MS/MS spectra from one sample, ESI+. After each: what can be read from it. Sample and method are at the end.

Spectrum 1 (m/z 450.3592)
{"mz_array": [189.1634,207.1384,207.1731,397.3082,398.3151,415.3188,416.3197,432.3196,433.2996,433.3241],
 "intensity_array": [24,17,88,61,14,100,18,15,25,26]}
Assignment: C27H48NO4+; most likely C27H44O4 as [M+NH4]+. No structure assigned. (p = 0.94). RT 6.6 min.
Peak assignments: 207.1384 = C13H19O2+; 207.1731 = C14H23O+; 397.3082 = C27H41O2+; 415.3188 = C27H43O3+

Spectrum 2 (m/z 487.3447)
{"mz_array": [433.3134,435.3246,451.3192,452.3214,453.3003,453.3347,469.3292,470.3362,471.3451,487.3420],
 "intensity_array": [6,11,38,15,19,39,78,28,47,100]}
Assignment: Ion formula C30H47O5+; adduct and structure open. (p = 0.91). RT 6.4 min.
Peak assignments: 451.3192 = C30H43O3+; 453.3003 = C29H41O4+; 469.3292 = C30H45O4+; 470.3362 = C30H46O4+•; 487.3420 = precursor

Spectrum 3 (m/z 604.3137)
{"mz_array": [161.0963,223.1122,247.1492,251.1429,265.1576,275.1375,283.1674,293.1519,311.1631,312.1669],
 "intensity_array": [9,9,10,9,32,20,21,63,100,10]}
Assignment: C32H46NO10+; most likely C32H42O10 as [M+NH4]+. No structure assigned. Class: Prenol lipids. (p = 0.99). RT 6.8 min.
Peak assignments: 161.0963 = C11H13O+; 223.1122 = C16H15O+; 247.1492 = C19H19+; 251.1429 = C18H19O+; 265.1576 = C19H21O+; 293.1519 = C20H21O2+; 311.1631 = C20H23O3+

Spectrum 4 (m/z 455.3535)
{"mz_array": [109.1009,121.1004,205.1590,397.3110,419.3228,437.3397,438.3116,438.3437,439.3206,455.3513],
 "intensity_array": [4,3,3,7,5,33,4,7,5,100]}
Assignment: Ion formula C30H47O3+; adduct and structure open. (p = 1.00). RT 6.7 min.
Peak assignments: 109.1009 = C8H13+; 205.1590 = C14H21O+; 397.3110 = C27H41O2+; 437.3397 = C30H45O2+; 439.3206 = C29H43O3+; 455.3513 = precursor

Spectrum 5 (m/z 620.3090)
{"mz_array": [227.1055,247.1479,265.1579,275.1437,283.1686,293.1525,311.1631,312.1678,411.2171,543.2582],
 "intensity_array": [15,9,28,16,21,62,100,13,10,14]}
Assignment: C32H46NO11+; most likely C32H42O11 as [M+NH4]+. No structure assigned. Class: Prenol lipids. (p = 0.97). RT 6.5 min.
Peak assignments: 227.1055 = C15H15O2+; 247.1479 = C19H19+; 265.1579 = C19H21O+; 275.1437 = C20H19O+; 283.1686 = C19H23O2+; 293.1525 = C20H21O2+; 311.1631 = C20H23O3+; 411.2171 = C25H31O5+; 543.2582 = C30H39O9+

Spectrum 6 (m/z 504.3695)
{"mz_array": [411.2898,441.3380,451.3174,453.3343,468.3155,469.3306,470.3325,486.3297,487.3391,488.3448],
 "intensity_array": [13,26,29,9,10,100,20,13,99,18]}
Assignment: C30H50NO5+; most likely C30H46O5 as [M+NH4]+. No structure assigned. (p = 0.96). RT 6.9 min.
Peak assignments: 411.2898 = C27H39O3+; 441.3380 = C29H45O3+; 469.3306 = C30H45O4+; 487.3391 = C30H47O5+

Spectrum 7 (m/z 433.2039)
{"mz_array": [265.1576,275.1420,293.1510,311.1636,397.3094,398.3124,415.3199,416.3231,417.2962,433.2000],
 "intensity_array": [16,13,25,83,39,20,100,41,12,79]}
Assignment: Unknown. RT 7.1 min.

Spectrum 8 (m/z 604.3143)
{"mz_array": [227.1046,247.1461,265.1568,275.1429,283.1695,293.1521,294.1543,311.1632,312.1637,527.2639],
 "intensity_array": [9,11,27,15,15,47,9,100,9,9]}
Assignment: C32H46NO10+; most likely C32H42O10 as [M+NH4]+. No structure assigned. Class: Prenol lipids. (p = 0.97). RT 6.3 min.
Peak assignments: 275.1429 = C20H19O+; 283.1695 = C19H23O2+; 293.1521 = C20H21O2+; 311.1632 = C20H23O3+; 527.2639 = C30H39O8+

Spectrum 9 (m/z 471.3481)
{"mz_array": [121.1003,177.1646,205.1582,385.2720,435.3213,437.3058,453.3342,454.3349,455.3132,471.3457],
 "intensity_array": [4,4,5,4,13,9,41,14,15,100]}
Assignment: Ion formula C30H47O4+; adduct and structure open. (p = 0.98). RT 6.7 min.
Chance of each structure for C30H46O4 [M+H]+: enoxolone, CC1(C(=O)O)CCC2(C)CCC3(C)C(=CC(=O)C4C5(C)CCC(O)C(C)(C)C5CCC43C)C2C1, p=0.12; other, p=0.88
Peak assignments: 177.1646 = C13H21+; 205.1582 = C14H21O+; 385.2720 = C25H37O3+; 437.3058 = C29H41O3+; 453.3342 = C30H45O3+; 455.3132 = C29H43O4+; 471.3457 = precursor

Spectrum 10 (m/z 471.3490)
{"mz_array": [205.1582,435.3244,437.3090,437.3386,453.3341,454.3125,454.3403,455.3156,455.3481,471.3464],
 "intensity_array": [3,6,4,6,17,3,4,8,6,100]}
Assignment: Ion formula C30H47O4+; adduct and structure open. (p = 1.00). RT 7.0 min.
Peak assignments: 205.1582 = C14H21O+; 435.3244 = C30H43O2+; 453.3341 = C30H45O3+; 455.3156 = C29H43O4+; 471.3464 = precursor

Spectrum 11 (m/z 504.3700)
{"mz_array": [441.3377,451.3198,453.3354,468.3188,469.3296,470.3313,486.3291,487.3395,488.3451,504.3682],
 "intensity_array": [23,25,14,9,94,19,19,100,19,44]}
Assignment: C30H50NO5+; most likely C30H46O5 as [M+NH4]+. No structure assigned. (p = 0.95). RT 6.9 min.
Peak assignments: 441.3377 = C29H45O3+; 451.3198 = C30H43O3+; 469.3296 = C30H45O4+; 487.3395 = C30H47O5+; 504.3682 = precursor

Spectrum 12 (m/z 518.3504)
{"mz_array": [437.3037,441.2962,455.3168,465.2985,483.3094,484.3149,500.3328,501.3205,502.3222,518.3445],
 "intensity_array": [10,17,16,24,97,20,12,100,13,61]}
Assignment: C30H48NO6+; most likely C30H44O6 as [M+NH4]+. No structure assigned. (p = 0.91). RT 7.1 min.
Peak assignments: 437.3037 = C29H41O3+; 455.3168 = C29H43O4+; 465.2985 = C30H41O4+; 483.3094 = C30H43O5+; 501.3205 = C30H45O6+; 518.3445 = precursor

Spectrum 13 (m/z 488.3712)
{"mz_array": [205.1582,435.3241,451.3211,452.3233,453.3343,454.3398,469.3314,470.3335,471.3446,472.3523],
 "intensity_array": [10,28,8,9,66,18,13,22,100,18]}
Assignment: C30H50NO4+; most likely C30H46O4 as [M+NH4]+. No structure assigned. (p = 0.96). RT 6.3 min.
Peak assignments: 205.1582 = C14H21O+; 435.3241 = C30H43O2+; 453.3343 = C30H45O3+; 471.3446 = C30H47O4+; 472.3523 = C30H48O4+•

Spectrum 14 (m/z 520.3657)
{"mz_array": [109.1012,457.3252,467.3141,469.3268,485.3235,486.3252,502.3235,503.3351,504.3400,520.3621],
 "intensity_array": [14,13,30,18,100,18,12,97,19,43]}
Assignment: C30H50NO6+; most likely C30H46O6 as [M+NH4]+. No structure assigned. (p = 0.93). RT 7.2 min.
Peak assignments: 109.1012 = C8H13+; 467.3141 = C30H43O4+; 485.3235 = C30H45O5+; 503.3351 = C30H47O6+; 520.3621 = precursor

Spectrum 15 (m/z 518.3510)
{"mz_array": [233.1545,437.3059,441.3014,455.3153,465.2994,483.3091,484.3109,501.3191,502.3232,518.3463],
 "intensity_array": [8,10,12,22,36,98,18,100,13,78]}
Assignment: C30H48NO6+; most likely C30H44O6 as [M+NH4]+. No structure assigned. (p = 0.93). RT 6.7 min.
Peak assignments: 233.1545 = C15H21O2+; 437.3059 = C29H41O3+; 441.3014 = C28H41O4+; 455.3153 = C29H43O4+; 465.2994 = C30H41O4+; 483.3091 = C30H43O5+; 501.3191 = C30H45O6+; 518.3463 = precursor

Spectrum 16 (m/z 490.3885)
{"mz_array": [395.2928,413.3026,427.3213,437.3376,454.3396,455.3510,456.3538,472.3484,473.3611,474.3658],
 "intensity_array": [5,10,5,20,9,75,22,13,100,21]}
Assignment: C30H52NO4+; most likely C30H48O4 as [M+NH4]+. No structure assigned. (p = 0.96). RT 7.1 min.
Peak assignments: 395.2928 = C27H39O2+; 413.3026 = C27H41O3+; 427.3213 = C28H43O3+; 455.3510 = C30H47O3+; 473.3611 = C30H49O4+

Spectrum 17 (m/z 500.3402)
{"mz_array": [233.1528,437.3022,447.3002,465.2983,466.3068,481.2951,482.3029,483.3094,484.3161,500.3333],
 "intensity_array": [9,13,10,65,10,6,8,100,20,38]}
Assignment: C30H46NO5+; most likely C30H42O5 as [M+NH4]+. No structure assigned. (p = 0.93). RT 7.1 min.
Peak assignments: 233.1528 = C15H21O2+; 447.3002 = C26H41NO5+•; 465.2983 = C30H41O4+; 466.3068 = C30H42O4+•; 483.3094 = C30H43O5+; 484.3161 = C30H44O5+•; 500.3333 = precursor

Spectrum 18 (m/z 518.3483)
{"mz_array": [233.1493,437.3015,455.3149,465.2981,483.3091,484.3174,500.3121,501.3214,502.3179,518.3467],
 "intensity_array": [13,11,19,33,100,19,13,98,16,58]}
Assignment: C30H48NO6+; most likely C30H44O6 as [M+NH4]+. No structure assigned. (p = 0.93). RT 6.2 min.
Peak assignments: 455.3149 = C29H43O4+; 465.2981 = C30H41O4+; 483.3091 = C30H43O5+; 484.3174 = C30H44O5+•; 500.3121 = C30H44O6+•; 501.3214 = C30H45O6+; 502.3179 = C29H44NO6+; 518.3467 = precursor

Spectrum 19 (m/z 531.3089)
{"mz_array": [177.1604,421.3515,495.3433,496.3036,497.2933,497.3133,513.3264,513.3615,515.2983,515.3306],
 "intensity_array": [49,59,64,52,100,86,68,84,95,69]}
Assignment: No confident match or formula. RT 6.2 min.

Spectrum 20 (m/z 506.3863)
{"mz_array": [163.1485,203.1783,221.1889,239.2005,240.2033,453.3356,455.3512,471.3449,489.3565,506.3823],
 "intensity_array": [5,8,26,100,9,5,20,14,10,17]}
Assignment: Ion formula C30H52NO5+; adduct and structure open. (p = 0.94). RT 7.0 min.
Peak assignments: 221.1889 = C15H25O+; 239.2005 = C15H27O2+; 453.3356 = C30H45O3+; 471.3449 = C30H47O4+; 489.3565 = C30H49O5+; 506.3823 = precursor

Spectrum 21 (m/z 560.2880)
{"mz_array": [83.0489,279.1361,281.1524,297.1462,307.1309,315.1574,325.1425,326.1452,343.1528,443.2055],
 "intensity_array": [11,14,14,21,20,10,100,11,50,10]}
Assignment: C30H42NO9+; most likely C30H38O9 as [M+NH4]+. No structure assigned. (p = 0.96). RT 6.6 min.
Peak assignments: 83.0489 = C5H7O+; 281.1524 = C19H21O2+; 315.1574 = C19H23O4+; 325.1425 = C20H21O4+; 343.1528 = C20H23O5+; 443.2055 = C25H31O7+

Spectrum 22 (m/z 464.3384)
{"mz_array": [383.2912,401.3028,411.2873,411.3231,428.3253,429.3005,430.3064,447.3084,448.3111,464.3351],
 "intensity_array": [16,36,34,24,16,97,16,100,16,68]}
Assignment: C27H46NO5+; most likely C27H42O5 as [M+NH4]+. No structure assigned. (p = 0.90). RT 6.5 min.
Chance of each structure for C27H42O5 [M+NH4]+: CC(CCC(=O)O)C1CCC2(C)C3C(=O)CC4C(C)(C)C(O)CCC4(C)C3C(=O)CC12C, p=0.11; other, p=0.89
Peak assignments: 401.3028 = C26H41O3+; 411.2873 = C27H39O3+; 429.3005 = C27H41O4+; 447.3084 = C27H43O5+; 464.3351 = precursor

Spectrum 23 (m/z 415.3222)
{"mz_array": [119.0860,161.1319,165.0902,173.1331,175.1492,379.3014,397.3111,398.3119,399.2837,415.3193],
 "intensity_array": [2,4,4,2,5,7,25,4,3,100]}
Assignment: Ion formula C27H43O3+; adduct and structure open. (p = 1.00). RT 6.7 min.
Peak assignments: 119.0860 = C9H11+; 165.0902 = C10H13O2+; 173.1331 = C13H17+; 379.3014 = C27H39O+; 397.3111 = C27H41O2+; 415.3193 = precursor

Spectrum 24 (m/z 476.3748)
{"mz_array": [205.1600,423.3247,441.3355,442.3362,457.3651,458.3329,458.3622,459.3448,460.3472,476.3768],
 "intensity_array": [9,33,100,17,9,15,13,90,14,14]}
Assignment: C29H50NO4+; most likely C29H46O4 as [M+NH4]+. No structure assigned. (p = 0.93). RT 6.9 min.
Peak assignments: 423.3247 = C29H43O2+; 441.3355 = C29H45O3+; 458.3622 = C29H48NO3+; 459.3448 = C29H47O4+; 476.3768 = precursor

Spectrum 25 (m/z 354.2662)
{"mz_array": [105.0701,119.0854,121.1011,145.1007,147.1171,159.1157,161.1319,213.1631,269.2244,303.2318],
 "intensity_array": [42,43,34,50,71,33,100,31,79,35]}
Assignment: Ion formula C20H36NO4+; adduct and structure open. (p = 0.98). RT 6.7 min.
Peak assignments: 105.0701 = C8H9+; 119.0854 = C9H11+; 145.1007 = C11H13+; 147.1171 = C11H15+

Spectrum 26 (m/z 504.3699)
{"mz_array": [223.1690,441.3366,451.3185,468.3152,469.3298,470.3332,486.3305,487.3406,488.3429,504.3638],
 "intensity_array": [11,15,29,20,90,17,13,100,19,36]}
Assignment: C30H50NO5+; most likely C30H46O5 as [M+NH4]+. No structure assigned. (p = 0.96). RT 6.6 min.
Peak assignments: 223.1690 = C14H23O2+; 441.3366 = C29H45O3+; 451.3185 = C30H43O3+; 469.3298 = C30H45O4+; 487.3406 = C30H47O5+; 504.3638 = precursor

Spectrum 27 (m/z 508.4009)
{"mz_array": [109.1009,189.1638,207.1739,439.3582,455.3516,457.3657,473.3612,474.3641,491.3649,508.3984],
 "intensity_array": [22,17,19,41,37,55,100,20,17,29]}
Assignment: C30H54NO5+; most likely C30H50O5 as [M+NH4]+. No structure assigned. (p = 0.98). RT 7.3 min.
Peak assignments: 109.1009 = C8H13+; 207.1739 = C14H23O+; 455.3516 = C30H47O3+; 473.3612 = C30H49O4+; 508.3984 = precursor

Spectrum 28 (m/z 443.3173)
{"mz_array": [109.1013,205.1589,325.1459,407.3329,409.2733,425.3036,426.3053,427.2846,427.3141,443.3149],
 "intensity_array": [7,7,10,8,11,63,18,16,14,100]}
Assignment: Ion formula C28H43O4+; adduct and structure open. (p = 0.93). RT 6.7 min.
Peak assignments: 109.1013 = C8H13+; 205.1589 = C14H21O+; 409.2733 = C27H37O3+; 425.3036 = C28H41O3+; 427.2846 = C27H39O4+; 443.3149 = precursor

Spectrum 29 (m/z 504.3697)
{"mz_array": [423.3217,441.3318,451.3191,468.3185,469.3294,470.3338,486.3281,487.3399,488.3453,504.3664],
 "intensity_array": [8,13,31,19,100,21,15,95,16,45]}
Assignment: C30H50NO5+; most likely C30H46O5 as [M+NH4]+. No structure assigned. (p = 0.95). RT 7.2 min.
Peak assignments: 451.3191 = C30H43O3+; 469.3294 = C30H45O4+; 487.3399 = C30H47O5+; 504.3664 = precursor

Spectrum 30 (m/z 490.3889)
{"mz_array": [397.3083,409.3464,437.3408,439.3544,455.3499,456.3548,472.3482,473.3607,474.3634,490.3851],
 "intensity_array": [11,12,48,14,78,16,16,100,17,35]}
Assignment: C30H52NO4+; most likely C30H48O4 as [M+NH4]+. No structure assigned. (p = 0.97). RT 6.5 min.
Peak assignments: 397.3083 = C27H41O2+; 409.3464 = C29H45O+; 437.3408 = C30H45O2+; 455.3499 = C30H47O3+; 473.3607 = C30H49O4+; 490.3851 = precursor

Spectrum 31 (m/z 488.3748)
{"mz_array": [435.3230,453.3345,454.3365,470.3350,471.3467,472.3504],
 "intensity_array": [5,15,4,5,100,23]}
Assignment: C30H50NO4+; most likely C30H46O4 as [M+NH4]+. No structure assigned. (p = 0.96). RT 7.0 min.
Peak assignments: 453.3345 = C30H45O3+; 471.3467 = C30H47O4+

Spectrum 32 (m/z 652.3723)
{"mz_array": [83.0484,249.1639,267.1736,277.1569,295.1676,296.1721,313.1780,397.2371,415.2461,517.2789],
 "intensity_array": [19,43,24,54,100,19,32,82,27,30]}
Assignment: Unassigned. RT 6.6 min.

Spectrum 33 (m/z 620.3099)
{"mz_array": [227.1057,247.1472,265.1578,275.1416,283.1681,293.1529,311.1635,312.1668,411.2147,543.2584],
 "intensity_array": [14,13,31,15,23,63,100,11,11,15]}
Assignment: C32H46NO11+; most likely C32H42O11 as [M+NH4]+. No structure assigned. Class: Prenol lipids. (p = 0.97). RT 6.6 min.
Peak assignments: 227.1057 = C15H15O2+; 247.1472 = C19H19+; 265.1578 = C19H21O+; 275.1416 = C20H19O+; 283.1681 = C19H23O2+; 293.1529 = C20H21O2+; 311.1635 = C20H23O3+; 411.2147 = C25H31O5+; 543.2584 = C30H39O9+

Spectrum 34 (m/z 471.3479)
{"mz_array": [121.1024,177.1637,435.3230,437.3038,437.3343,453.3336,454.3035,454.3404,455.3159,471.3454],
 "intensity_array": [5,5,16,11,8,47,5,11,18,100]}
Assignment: Ion formula C30H47O4+; adduct and structure open. (p = 0.99). RT 6.2 min.
Peak assignments: 177.1637 = C13H21+; 437.3038 = C29H41O3+; 453.3336 = C30H45O3+; 455.3159 = C29H43O4+; 471.3454 = precursor

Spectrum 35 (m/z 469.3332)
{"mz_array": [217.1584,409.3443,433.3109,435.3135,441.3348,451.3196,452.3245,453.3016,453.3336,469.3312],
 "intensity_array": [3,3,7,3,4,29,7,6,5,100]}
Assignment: Ion formula C30H45O4+; adduct and structure open. (p = 1.00). RT 7.1 min.
Peak assignments: 217.1584 = C15H21O+; 433.3109 = C30H41O2+; 441.3348 = C29H45O3+; 451.3196 = C30H43O3+; 453.3016 = C29H41O4+; 469.3312 = precursor

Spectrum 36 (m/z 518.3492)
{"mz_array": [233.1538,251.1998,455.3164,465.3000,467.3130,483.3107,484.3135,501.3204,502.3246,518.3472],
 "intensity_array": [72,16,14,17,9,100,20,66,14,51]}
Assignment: C30H48NO6+; most likely C30H44O6 as [M+NH4]+. No structure assigned. (p = 0.90). RT 6.3 min.
Peak assignments: 233.1538 = C15H21O2+; 251.1998 = C16H27O2+; 455.3164 = C29H43O4+; 465.3000 = C30H41O4+; 483.3107 = C30H43O5+; 501.3204 = C30H45O6+; 518.3472 = precursor

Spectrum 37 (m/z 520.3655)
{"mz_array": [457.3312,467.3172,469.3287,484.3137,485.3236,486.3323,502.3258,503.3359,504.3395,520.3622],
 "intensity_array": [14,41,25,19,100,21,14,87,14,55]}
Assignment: Tentative composition C30H50NO6+. Another ion of the same compound would help confirm this. (p = 0.84). RT 7.3 min.
Peak assignments: 457.3312 = C29H45O4+; 467.3172 = C30H43O4+; 485.3236 = C30H45O5+; 486.3323 = C30H46O5+•; 502.3258 = C30H46O6+•; 503.3359 = C30H47O6+; 520.3622 = precursor

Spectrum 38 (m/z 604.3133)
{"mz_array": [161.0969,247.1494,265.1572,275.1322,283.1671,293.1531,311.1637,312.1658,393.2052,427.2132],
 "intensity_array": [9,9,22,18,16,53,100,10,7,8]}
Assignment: C32H46NO10+; most likely C32H42O10 as [M+NH4]+. No structure assigned. Class: Prenol lipids. (p = 0.97). RT 6.6 min.
Peak assignments: 161.0969 = C11H13O+; 247.1494 = C19H19+; 265.1572 = C19H21O+; 293.1531 = C20H21O2+; 311.1637 = C20H23O3+; 393.2052 = C25H29O4+; 427.2132 = C25H31O6+

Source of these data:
Source given for the study: eudicotyledons
Instrument: Maxis II q-TOF
Preparation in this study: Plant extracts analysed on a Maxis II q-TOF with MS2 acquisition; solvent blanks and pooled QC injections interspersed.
Study: Various plant parts
Accession: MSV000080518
